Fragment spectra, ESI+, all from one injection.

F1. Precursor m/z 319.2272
95.084 48
105.069 70
107.085 74 C8H11+
109.102 75 C8H13+
119.086 55 C9H11+
121.101 108 C9H13+ (loss of C11H18O3)
123.116 44 C9H15+ (loss of C11H16O3)
133.100 44
137.095 28
139.111 35 C9H15O+ (loss of C11H16O2)
145.100 54 C11H13+ (loss of C9H18O3)
147.118 90 C11H15+ (loss of C9H16O3)
148.117 30
149.134 69
151.111 31
159.118 50
163.147 40
165.126 61
173.133 52 C13H17+ (loss of C7H14O3)
177.127 44 C12H17O+ (loss of C8H14O2)
187.142 33
193.123 33 C12H17O2+ (loss of C8H14O)
199.146 61
200.159 30
210.134 33
213.163 37 C16H21+ (loss of C4H10O3)
227.177 37
231.210 29 C17H27+ (loss of C3H4O3)
255.210 206 C19H27+ (loss of CH2O2 + H2O)
259.207 34 C18H27O+ (loss of C2H4O2)
273.221 373 C19H29O+ (loss of CH2O2)
274.222 60
283.207 37 C20H27O+ (loss of 2 H2O)
301.216 185 C20H29O2+ (loss of H2O)
302.219 55
319.226 999 C20H31O3+ precursor
Assignment: Composition C20H31O3+; not identified further. Likely class: Prenol lipids. Eluted at 6.0 min.

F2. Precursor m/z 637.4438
95.087 22
109.100 21
121.100 40 C9H13+
133.101 33
139.111 27
147.119 40
149.132 23
159.116 40 C12H15+
161.132 21
165.129 49
177.122 29
191.142 27
215.182 30
255.212 240 C19H27+
256.216 43
259.206 29
273.221 338 C19H29O+
274.225 77
283.205 44 C20H27O+
301.215 202 C20H29O2+
302.223 35
319.227 999 C20H31O3+
320.230 223
321.233 30
459.329 22
619.430 28
637.439 26 C40H61O6+ precursor
Assignment: Composition C40H61O6+; not identified further. Eluted at 6.0 min.

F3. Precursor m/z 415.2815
107.084 32
109.102 31 C8H13+
110.068 20
121.102 55 C9H13+
135.114 18
147.117 46 C11H15+
149.096 26 C10H13O+
149.135 26
159.120 21
161.129 44
163.147 29 C12H19+
169.101 20
177.132 21
189.159 24
195.138 19
201.166 31
209.159 24
221.152 21 C12H22NaO2+ (loss of C12H18O2)
229.204 22
237.179 23
243.207 45
249.183 22
339.265 55 C22H36NaO+ (loss of C2H4O3)
340.286 21
357.279 520
358.281 116
359.286 46
375.289 27
415.282 999 C24H40NaO4+ precursor
Assignment: Composition C24H40NaO4+; not identified further. Likely class: Steroids and steroid derivatives. Eluted at 6.0 min.

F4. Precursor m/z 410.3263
95.085 23 C7H11+
105.071 22 C8H9+
107.083 30
109.101 36 C8H13+
119.085 43 C9H11+
121.102 68 C9H13+
131.084 21
133.102 35 C10H13+
135.116 43 C10H15+
147.117 32 C11H15+
149.132 24 C11H17+
161.132 26 C12H17+
163.147 44
173.132 23
195.140 35
215.180 61 C16H23+ (loss of C8H21NO4)
221.151 27
229.197 45
235.169 28
243.211 34
247.169 23
261.185 27
275.201 20
321.259 22 C24H33+ (loss of H11NO4)
339.268 100 C24H35O+ (loss of H9NO3)
340.272 25
357.278 999 C24H37O2+ (loss of 2 H2O + NH3)
358.282 187
359.284 27
375.290 71 C24H39O3+ (loss of H2O + NH3)
410.327 29 C24H44NO4+ precursor
Assignment: Putatively Deoxycholic acid (C24H40O4, [M+NH4]+): C1(O)CC2C(CCC3CC(O)CCC32C)C2CCC(C(C)CCC(=O)O)C12C The spectrum does not separate it from ChenoDeoxyCholic acid (CC(CCC(=O)O)C1CCC2C3C(O)CC4CC(O)CCC4(C)C3CCC12C). Class: Lipids and lipid-like molecules / Steroids and steroid derivatives. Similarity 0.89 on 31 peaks. Eluted at 6.0 min.

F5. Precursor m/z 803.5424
282.280 168
283.278 29
300.291 51
301.292 37
355.266 95
356.268 21
373.272 47
374.275 22
408.311 88
410.315 38
413.265 999 C24H38NaO4+
414.269 404
415.279 89 C24H40NaO4+
Assignment: Composition C48H76NaO8+; not identified further. Another ion of the same compound would help confirm this. Eluted at 6.1 min.

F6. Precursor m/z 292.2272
93.068 28
103.052 84
104.057 26
121.065 930 C8H9O+ (*CCc1ccc(O)cc1)
122.068 146
138.091 406 C8H12NO+ (*NCCc1ccc(O)cc1)
139.092 38
155.142 65 C10H19O+ (*C(=O)CCCCCCCCC)
172.171 41
183.115 26
292.227 999 C18H30NO2+ precursor
Assignment: Neutral formula C18H29NO2 ([M+H]+); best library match N-[2-(4-hydroxyphenyl)ethyl]decanamide, SMILES CCCCCCCCCC(=O)NCCc1ccc(O)cc1. Compound class: Benzenoids / Phenols. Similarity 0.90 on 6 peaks. Eluted at 6.2 min.

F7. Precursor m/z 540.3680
103.052 42
119.086 34
120.081 407 C8H10N+
121.084 95
131.085 42 C10H11+
133.101 50 C10H13+
149.059 60 C9H9O2+
159.117 61 C12H15+
161.131 58
163.113 59
163.146 41
166.087 542 C9H12NO2+
167.091 72
173.132 39
177.128 101 C12H17O+
187.147 71
199.145 35
201.163 44 C15H21+
202.169 45
213.164 77 C16H21+
215.180 70 C16H23+
225.164 54 C17H21+
239.182 35
248.131 50
253.192 34
257.187 40
321.254 105
322.257 46
339.268 148 C24H35O+
340.272 39
504.347 999 C33H46NO3+ (loss of 2 H2O)
505.350 414
506.354 130
522.358 375 C33H48NO4+ (loss of H2O)
523.359 170
524.359 64
Assignment: Phe-DCA, CC(CCC(=O)NC(Cc1ccccc1)C(=O)O)C1CCC2C3CCC4CC(O)CCC4(C)C3CC(O)C12C or a close isomer (C33H49NO5, [M+H]+). Likely class: Steroids and steroid derivatives. Eluted at 6.3 min.

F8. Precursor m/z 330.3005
252.271 39
264.263 49
265.252 75 C18H33O+ (loss of CH7NO2)
270.283 52
282.279 75 C18H36NO+ (loss of CH4O2)
294.279 69 C19H36NO+ (loss of 2 H2O)
295.288 28
300.289 167 C18H38NO2+ (loss of CH2O)
301.296 57
312.288 170 C19H38NO2+ (loss of H2O)
330.299 999 C19H40NO3+ precursor
Assignment: Ion C19H40NO3+, likely [M+H]+ of C19H39NO3; structure open. Eluted at 6.4 min.

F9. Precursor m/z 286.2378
132.101 999 C6H14NO2+ (loss of C10H18O)
133.104 48
149.139 35
155.143 87 C10H19O+ (loss of C6H13NO2)
156.149 56
240.232 163 C15H30NO+ (loss of CH2O2)
241.241 110
269.229 65
286.239 51 C16H32NO3+ precursor
Assignment: Ion C16H32NO3+, likely [M+H]+ of C16H31NO3; structure open. Likely class: Carboxylic acids and derivatives. Eluted at 6.6 min.

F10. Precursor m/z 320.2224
107.044 31
120.081 999 C8H10N+ phenylalanine immonium
121.084 52
131.047 37
149.061 73 C9H9O2+ (*C(Cc1ccccc1)C(=O)O)
155.142 31 C10H19O+ (*C(=O)CCCCCCCCC)
166.086 983 C9H12NO2+ (*NC(Cc1ccccc1)C(=O)O)
167.091 91
274.216 65 C18H28NO+ (loss of CH2O2)
318.245 34
Assignment: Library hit: Phe-C10:0; C19H29NO3; [M+H]+; CCCCCCCCCC(=O)NC(Cc1ccccc1)C(=O)O. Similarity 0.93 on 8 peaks. Eluted at 6.7 min.

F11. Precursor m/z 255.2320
93.071 97 C7H9+ (loss of C9H22O2)
95.085 152 C7H11+ (loss of C9H20O2)
97.066 83
97.102 98 C7H13+ (loss of C9H18O2)
105.070 72 C8H9+ (loss of C8H22O2)
107.084 130
111.079 114 C7H11O+ (loss of C9H20O)
111.118 67 C8H15+ (loss of C8H16O2)
115.075 97 C6H11O2+ (loss of C10H20)
121.101 217 C9H13+ (loss of C7H18O2)
123.116 70 C9H15+ (loss of C7H16O2)
125.095 122 C8H13O+ (loss of C8H18O)
129.091 55 C7H13O2+ (loss of C9H18)
135.117 350 C10H15+ (loss of C6H16O2)
137.134 80
139.112 231 C9H15O+ (loss of C7H16O)
140.114 62
149.133 394
150.134 57
153.127 228 C10H17O+ (loss of C6H14O)
154.128 66
157.121 69
163.147 384
164.153 108
167.142 152
171.172 69
177.163 212 C13H21+ (loss of C3H10O2)
181.159 110 C12H21O+ (loss of C4H10O)
185.153 76 C11H21O2+ (loss of C5H10)
195.177 49
199.168 74 C12H23O2+ (loss of C4H8)
219.211 999 C16H27+ (loss of 2 H2O)
220.212 118
237.222 521 C16H29O+ (loss of H2O)
239.227 49
255.231 64 C16H31O2+ precursor
Assignment: Composition C16H31O2+; not identified further. Eluted at 6.9 min.

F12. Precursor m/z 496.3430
104.107 294 C5H14NO+
125.000 180 C2H6O4P+
166.064 33 C5H13NO3P+
184.075 999 C12H10NO+
185.078 60
313.274 42 C19H37O3+ (loss of C5H14NO4P)
478.329 62 C24H49NO6P+ (loss of H2O)
496.342 956 C24H51NO7P+ precursor
Assignment: C24H50NO7P, seen as [M+H]+: LPC 16:0. Compound class: lysophosphatidylcholine. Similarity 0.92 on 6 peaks. Eluted at 6.9 min.

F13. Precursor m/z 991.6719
104.107 254 C5H14NO+
125.000 47 C2H6O4P+
184.074 785 C5H15NO4P+
185.074 52
459.231 46
478.329 62
479.331 37
496.339 999
497.342 233
498.346 70
518.316 65
991.667 369 C48H101N2O14P2+ precursor
Assignment: Composition C48H101N2O14P2+; not identified further. Likely class: Glycerophospholipids. Eluted at 6.9 min.

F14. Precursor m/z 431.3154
105.070 46 C8H9+
109.099 69
119.086 36 C9H11+
121.101 112 C9H13+
131.086 58 C10H11+
133.101 104 C10H13+
135.116 30 C10H15+
143.088 40
145.102 86 C11H13+
147.117 129 C11H15+
148.120 27
151.113 46
157.101 214 C12H13+
158.106 26
159.117 113 C12H15+
160.120 36
171.118 76 C13H15+
175.111 115 C12H15O+
183.120 47
197.133 64 C15H17+
211.147 104 C16H19+
213.164 40 C16H21+
224.157 32
225.163 48 C17H21+
253.196 633 C19H25+ (loss of C8H18O4)
254.198 111
271.206 973 C19H27O+ (loss of C8H16O3)
272.209 191
273.210 38
284.242 27
355.264 121
413.304 902
414.308 183
415.313 30
429.288 57
431.316 999 C27H43O4+ precursor
Assignment: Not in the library, but it fragments like diosgenin (CC1CCC2(OC1)OC1CC3C4CC=C5CC(O)CCC5(C)C4CCC3(C)C1C2C) offset by +15.9949 = +O. So [M+H]+ of C27H42O4. The link is tentative. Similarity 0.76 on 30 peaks. Eluted at 7.2 min.

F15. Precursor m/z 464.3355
119.048 159 C8H7O+
123.046 72
136.075 908 C8H10NO+
137.077 67
147.042 100
165.055 613 C9H9O3+
166.058 114
173.021 46
182.080 999 C9H12NO3+
183.080 121 C13H11O+
184.069 48
292.297 49
343.158 55
345.177 43
400.323 116 C26H42NO2+ (loss of CH2O2 + H2O)
403.082 46
429.313 48
446.325 721 C27H44NO4+ (loss of H2O)
447.330 270
448.330 213
Assignment: Ion C27H46NO5+, likely [M+H]+ of C27H45NO5; structure open. Likely class: Carboxylic acids and derivatives. Eluted at 7.3 min.

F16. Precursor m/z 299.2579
93.069 97
97.101 159 C7H13+
105.068 123
107.085 98 C8H11+ (loss of C10H24O3)
109.102 105 C8H13+ (loss of C10H22O3)
119.085 132 C9H11+ (loss of C9H24O3)
121.099 190
123.079 129
123.116 103 C9H15+ (loss of C9H20O3)
125.133 172 C9H17+ (loss of C9H18O3)
133.100 293 C10H13+ (loss of C8H22O3)
137.130 142
139.112 136 C9H15O+ (loss of C9H20O2)
147.117 297 C11H15+ (loss of C7H20O3)
149.130 220
151.111 223 C10H15O+ (loss of C8H20O2)
151.147 104
153.127 135 C10H17O+ (loss of C8H18O2)
161.133 250 C12H17+ (loss of C6H18O3)
162.138 102
163.147 113 C12H19+ (loss of C6H16O3)
165.127 150
165.162 117
167.143 235 C11H19O+ (loss of C7H16O2)
169.121 115
175.149 202
179.144 200
189.163 176
193.158 259
203.177 121
211.169 114 C13H23O2+ (loss of C5H12O)
221.225 116 C16H29+ (loss of C2H6O3)
245.227 999 C18H29+ (loss of 3 H2O)
246.231 150
263.237 919 C18H31O+ (loss of 2 H2O)
264.239 187
Assignment: Composition C18H35O3+; not identified further. Eluted at 7.4 min.

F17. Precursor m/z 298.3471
95.084 12
105.070 13
111.114 10
118.087 19
121.100 15
123.116 7
125.135 8
133.099 17
135.120 11
149.134 12
151.112 8
153.129 11
158.191 130 C10H24N+ (loss of C10H20)
159.198 8
163.153 11
165.123 11
165.162 7
179.139 12
184.204 24
186.221 131 C12H28N+ (loss of C8H16)
193.160 13
207.176 15
245.227 17
246.227 7
247.242 13
263.237 30
264.238 10
265.251 12
278.216 11
279.233 13
282.246 12
282.315 16 C19H40N+ (loss of CH4)
298.347 999 C20H44N+ precursor
Assignment: Composition C20H44N+; not identified further. Likely class: Organonitrogen compounds. Eluted at 7.5 min.

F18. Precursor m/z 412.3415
95.084 57
109.101 56 C8H13+
132.102 687 C6H14NO2+
133.105 83
161.133 61 C12H17+
203.179 57 C15H23+
245.224 77
263.238 95 C18H31O+ (loss of C6H15NO3)
264.244 43
313.268 80
348.324 240 C23H42NO+ (loss of CH2O2 + H2O)
349.327 95
350.324 44
366.336 40 C23H44NO2+ (loss of CH2O2)
376.321 110 C24H42NO2+ (loss of 2 H2O)
377.319 46
393.234 37
394.332 999 C24H44NO3+ (loss of H2O)
395.335 220
396.337 47
410.172 44
412.344 101 C24H46NO4+ precursor
Assignment: Composition C24H46NO4+; not identified further. Likely class: Carboxylic acids and derivatives. Eluted at 7.6 min.

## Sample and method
Organism: Homo sapiens
Instrument: maXis
Study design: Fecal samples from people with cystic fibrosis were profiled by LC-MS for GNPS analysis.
Clinical group: cystic fibrosis
Material: feces
Title: CF Fecal study
